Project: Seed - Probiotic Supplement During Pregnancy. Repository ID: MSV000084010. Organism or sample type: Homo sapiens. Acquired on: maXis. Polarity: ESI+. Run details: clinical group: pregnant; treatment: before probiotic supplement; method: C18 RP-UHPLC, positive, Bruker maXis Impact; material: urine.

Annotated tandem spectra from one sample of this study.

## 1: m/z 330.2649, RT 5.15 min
85.0292  100 [C4H5O2+]; 238.1103  25; 298.1310  19; 330.2663  16 [C18H36NO4+ precursor]; 268.1219  16; 99.0441  13 [C5H7O2+]; 271.1917  13 [C15H27O4+ (C3H9N lost)]; 144.1026  10 [C7H14NO2+ (C11H22O2 lost)]; 208.1001  9; 259.1156  8; 257.1187  7; 227.1068  6; 129.0790  5; 209.1089  5
Annotation: Lipid: CAR 11:0 (C18H35NO4, [M+H]+). Branching and the place of the chain on the backbone are not determined.

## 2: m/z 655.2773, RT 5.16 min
655.2753  100 [C36H39N4O8+ precursor]; 165.0907  16 [C10H13O2+]; 595.2925  8; 369.1875  7 [C26H25O2+]; 233.0082  5; 613.3043  4; 553.2736  4 [C34H37N2O5+ (C2H2N2O3 lost)]; 493.2454  4 [C27H33N4O5+ (C9H6O3 lost)]; 214.9973  4; 653.3244  4; 535.2606  4 [C34H35N2O4+ (C2H4N2O4 lost)]; 383.3336  3; 186.9959  3; 596.2715  3
Annotation: Composition C36H39N4O8+; not identified further.

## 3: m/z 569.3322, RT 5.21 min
357.2798  100 [C24H37O2+]; 358.2828  29; 141.0190  11 [C6H5O4+]; 247.1705  8 [C16H23O2+]; 201.1649  8 [C15H21+]; 195.1378  6 [C12H19O2+]; 339.2681  6 [C24H35O+]; 215.1798  6 [C16H23+]; 221.1563  6; 275.2043  5; 147.1167  5 [C11H15+]; 189.1656  5; 149.1332  5 [C11H17+]; 359.2876  4
Annotation: 23-carboxy-7-hydroxy-24-norcholan-3-yl b-D-glucopyranosiduronic acid, C30H48O10, [M+H]+, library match (level 2). SMILES CC(CCC(=O)O)C1CCC2C3C(O)CC4CC(OC5OC(C(=O)O)C(O)C(O)C5O)CCC4(C)C3CCC12C The isomer CC(CCC(=O)O)C1CCC2C3CCC4CC(OC5OC(C(=O)O)C(O)C(O)C5O)CCC4(C)C3CC(O)C12C fits about as well.

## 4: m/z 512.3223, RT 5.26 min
283.2428  100 [C21H31+]; 301.2537  85 [C21H33O+]; 284.2462  22; 302.2572  19; 141.0188  17 [C6H5O4+]; 257.2271  13 [C19H29+]; 201.1647  9 [C15H21+]; 173.1331  8 [C13H17+]; 135.1176  8 [C10H15+]; 161.1333  8 [C12H17+]; 227.1795  7 [C17H23+]; 187.1490  7 [C14H19+]; 175.1487  6 [C13H19+]; 319.2641  6 [C21H35O2+ (C6H11NO6 lost)]
Annotation: Likely formula C27H42O8 ([M+NH4]+, ion C27H46NO8+). Likely class: Steroids and steroid derivatives.
Possible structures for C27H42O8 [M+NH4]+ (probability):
CC(=O)C1CCC2C3CCC4CC(OC5OC(C(=O)O)C(O)C(O)C5O)CCC4(C)C3CCC12C (in silico) (0.19)
something else (0.81)

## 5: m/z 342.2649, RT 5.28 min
85.0289  100 [C4H5O2+]; 342.2653  28 [C19H36NO4+ precursor]; 283.1917  24 [C16H27O4+ (C3H9N lost)]; 157.0502  11 [C7H9O4+ (C12H27N lost)]; 144.1025  10 [C7H14NO2+ (C12H22O2 lost)]; 181.1599  9 [C12H21O+ (C7H15NO3 lost)]; 86.0331  7; 199.1682  5; 284.1927  5; 163.1482  5 [C12H19+ (C7H17NO4 lost)]; 97.1031  3; 121.1009  3; 95.0852  2; 83.0859  2
Annotation: acylcarnitine; CAR 12:1; C19H35NO4; [M+H]+. Double-bond position and branching are not determined.

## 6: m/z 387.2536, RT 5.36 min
369.2429  100 [C24H33O3+ (H2O lost)]; 311.2009  96 [C21H27O2+ (C3H8O2 lost)]; 183.1180  59 [C14H15+]; 173.0960  51 [C12H13O+]; 210.1409  50 [C16H18+•]; 197.1318  44; 155.0858  38 [C12H11+]; 195.1184  32 [C15H15+ (C9H20O4 lost)]; 169.1033  27; 171.1185  24; 312.2079  24; 145.1023  23 [C11H13+]; 211.1469  21; 157.1026  19 [C12H13+]
Annotation: Composition C24H35O4+; not identified further. Likely class: Steroids and steroid derivatives.
Possible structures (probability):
12alpha-hydroxy-3-oxochola-4,6-dien-24-oate, CC(CCC(=O)O)C1CCC2C3C=CC4=CC(=O)CCC4(C)C3CC(O)C12C as [M+H]+ (0.30)
7alpha,12alpha-dihydroxy-3-oxochol-4-en-24-oate, CC(CCC(=O)O)C1CCC2C3C(O)CC4=CC(=O)CCC4(C)C3CC(O)C12C as [M+H-H2O]+ (0.05)
something else (0.65)

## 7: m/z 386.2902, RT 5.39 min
386.2897  100 [C21H40NO5+ precursor]; 109.1018  79 [C8H13+]; 95.0865  70 [C7H11+]; 229.1085  33 [C11H17O5+ (C10H23N lost)]; 165.1644  22 [C12H21+]; 183.1743  22 [C12H23O+]; 83.0877  19; 123.1187  19; 81.0705  18 [C6H9+]; 144.1034  14; 85.0286  10 [C4H5O2+]; 231.1211  8; 67.0544  8 [C5H7+]; 110.1031  6
Annotation: Composition C21H40NO5+; not identified further.

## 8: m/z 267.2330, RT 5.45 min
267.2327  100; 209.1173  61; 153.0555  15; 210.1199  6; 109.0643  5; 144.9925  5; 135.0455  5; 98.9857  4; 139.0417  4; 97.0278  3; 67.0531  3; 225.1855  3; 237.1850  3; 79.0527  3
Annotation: Unassigned.

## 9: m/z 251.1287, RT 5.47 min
209.1178  100 [C12H17O3+ (C2H2O lost)]; 153.0549  54 [C8H9O3+ (C6H10O lost)]; 139.0395  37 [C7H7O3+ (C7H12O lost)]; 135.0447  35 [C8H7O2+ (C6H12O2 lost)]; 210.1216  10; 121.0289  5 [C7H5O2+ (C7H14O2 lost)]; 154.0584  5; 140.0431  3; 191.1068  2
Annotation: Likely formula C14H18O4 ([M+H]+, ion C14H19O4+).

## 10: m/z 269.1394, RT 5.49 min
209.1179  100 [C12H17O3+ (C2H4O2 lost)]; 153.0552  25 [C8H9O3+ (C6H12O2 lost)]; 139.0396  15 [C7H7O3+ (C7H14O2 lost)]; 210.1215  13; 135.0445  7 [C8H7O2+ (C6H14O3 lost)]
Annotation: Composition C14H21O5+; not identified further.

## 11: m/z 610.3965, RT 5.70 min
417.3368  100 [C27H45O3+ (C6H11NO6 lost)]; 399.3261  48 [C27H43O2+]; 418.3423  33; 381.3151  25 [C27H41O+]; 400.3322  14; 177.1270  11 [C12H17O+]; 439.3154  10; 253.1993  8; 141.0173  7; 401.3375  7; 419.3446  6; 557.3476  6 [C33H49O7+ (2 H2O + NH3 lost)]; 382.3135  5; 558.3505  5
Annotation: Likely formula C33H52O9 ([M+NH4]+, ion C33H56NO9+).

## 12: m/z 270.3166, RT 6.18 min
270.3164  100 [C18H40N+ precursor]; 186.2228  35 [C12H28N+ (C6H12 lost)]; 187.2263  5; 102.1283  3 [C6H16N+ (C12H24 lost)]; 184.2064  3 [C12H26N+ (C6H14 lost)]
Annotation: Composition C18H40N+; not identified further. Likely class: Organonitrogen compounds.

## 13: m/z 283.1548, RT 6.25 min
223.1335  100 [C13H19O3+ (C2H4O2 lost)]; 167.0709  13 [C9H11O3+ (C6H12O2 lost)]; 224.1365  11; 153.0554  11 [C8H9O3+ (C7H14O2 lost)]; 135.0449  11 [C8H7O2+ (C7H16O3 lost)]; 209.1174  4 [C12H17O3+ (C3H6O2 lost)]
Annotation: Likely formula C15H22O5 ([M+H]+, ion C15H23O5+).

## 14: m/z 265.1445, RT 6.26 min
223.1332  100 [C13H19O3+ (C2H2O lost)]; 135.0447  48 [C8H7O2+ (C7H14O2 lost)]; 167.0713  42 [C9H11O3+ (C6H10O lost)]; 153.0550  34 [C8H9O3+ (C7H12O lost)]; 224.1364  12; 121.0279  5 [C7H5O2+ (C8H16O2 lost)]; 123.0431  4; 193.1208  4; 136.0480  4; 191.1069  3; 121.0660  3; 205.1210  3; 163.0025  2; 151.0732  2
Annotation: Composition C15H21O4+; not identified further.

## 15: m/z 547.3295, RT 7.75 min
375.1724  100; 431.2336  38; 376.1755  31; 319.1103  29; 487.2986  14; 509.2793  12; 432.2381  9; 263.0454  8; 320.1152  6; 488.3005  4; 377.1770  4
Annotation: No confident match or formula.

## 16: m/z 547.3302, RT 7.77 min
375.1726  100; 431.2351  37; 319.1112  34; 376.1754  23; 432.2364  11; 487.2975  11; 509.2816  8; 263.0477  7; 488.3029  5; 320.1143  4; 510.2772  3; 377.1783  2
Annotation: Unknown.

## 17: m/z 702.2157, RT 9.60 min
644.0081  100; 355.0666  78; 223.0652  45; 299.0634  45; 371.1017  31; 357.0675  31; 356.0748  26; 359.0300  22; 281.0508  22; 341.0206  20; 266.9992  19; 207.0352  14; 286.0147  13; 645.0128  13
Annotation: No confident match or formula.

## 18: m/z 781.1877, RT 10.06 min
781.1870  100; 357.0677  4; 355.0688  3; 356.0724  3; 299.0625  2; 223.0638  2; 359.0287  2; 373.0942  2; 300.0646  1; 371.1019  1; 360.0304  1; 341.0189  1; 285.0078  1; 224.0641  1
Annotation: Unknown.

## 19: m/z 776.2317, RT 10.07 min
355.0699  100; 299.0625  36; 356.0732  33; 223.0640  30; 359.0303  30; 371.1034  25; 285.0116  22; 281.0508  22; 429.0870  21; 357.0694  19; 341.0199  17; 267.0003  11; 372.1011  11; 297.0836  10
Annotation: No confident match or formula.

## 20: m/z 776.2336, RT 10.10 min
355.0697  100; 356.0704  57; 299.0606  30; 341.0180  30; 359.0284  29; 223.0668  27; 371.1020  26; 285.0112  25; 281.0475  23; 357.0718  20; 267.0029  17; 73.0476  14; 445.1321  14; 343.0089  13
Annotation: Not annotated.

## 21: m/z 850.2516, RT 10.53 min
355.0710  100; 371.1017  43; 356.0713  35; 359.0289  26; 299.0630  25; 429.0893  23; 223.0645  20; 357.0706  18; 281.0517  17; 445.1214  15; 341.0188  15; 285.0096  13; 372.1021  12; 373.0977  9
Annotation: Unknown.

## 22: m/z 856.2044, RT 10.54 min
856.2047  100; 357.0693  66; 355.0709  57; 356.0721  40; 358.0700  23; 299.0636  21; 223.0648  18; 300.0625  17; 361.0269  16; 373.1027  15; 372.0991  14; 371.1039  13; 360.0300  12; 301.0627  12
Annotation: No annotation.

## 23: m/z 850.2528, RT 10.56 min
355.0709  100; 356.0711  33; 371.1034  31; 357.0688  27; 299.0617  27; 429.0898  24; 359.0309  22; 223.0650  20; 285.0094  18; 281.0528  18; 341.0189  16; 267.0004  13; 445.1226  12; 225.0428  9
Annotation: No annotation.

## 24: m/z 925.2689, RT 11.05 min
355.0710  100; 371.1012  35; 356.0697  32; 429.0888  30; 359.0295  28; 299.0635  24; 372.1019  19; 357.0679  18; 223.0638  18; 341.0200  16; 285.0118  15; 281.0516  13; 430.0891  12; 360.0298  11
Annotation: No confident match or formula.

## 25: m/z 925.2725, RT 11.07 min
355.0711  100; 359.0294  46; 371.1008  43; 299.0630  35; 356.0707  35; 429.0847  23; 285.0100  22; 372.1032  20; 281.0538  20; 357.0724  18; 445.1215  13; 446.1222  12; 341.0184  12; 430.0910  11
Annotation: Unassigned.

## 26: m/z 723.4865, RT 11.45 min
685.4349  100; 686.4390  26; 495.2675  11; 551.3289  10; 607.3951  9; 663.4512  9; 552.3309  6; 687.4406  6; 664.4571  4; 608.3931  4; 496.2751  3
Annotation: No annotation.

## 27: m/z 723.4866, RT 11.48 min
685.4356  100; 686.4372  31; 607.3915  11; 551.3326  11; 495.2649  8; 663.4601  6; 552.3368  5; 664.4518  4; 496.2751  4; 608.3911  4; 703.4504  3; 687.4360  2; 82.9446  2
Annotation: No annotation.

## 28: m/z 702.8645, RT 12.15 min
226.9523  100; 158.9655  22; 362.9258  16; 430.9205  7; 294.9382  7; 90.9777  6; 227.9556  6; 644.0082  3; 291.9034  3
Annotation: No annotation.

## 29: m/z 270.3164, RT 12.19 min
270.3161  100 [C18H40N+ precursor]; 186.2226  39 [C12H28N+ (C6H12 lost)]; 254.2488  8; 102.1276  5 [C6H16N+ (C12H24 lost)]; 187.2246  3; 158.1910  3 [C10H24N+ (C8H16 lost)]; 100.0752  3; 184.2114  2
Annotation: Composition C18H40N+; not identified further. Likely class: Organonitrogen compounds.
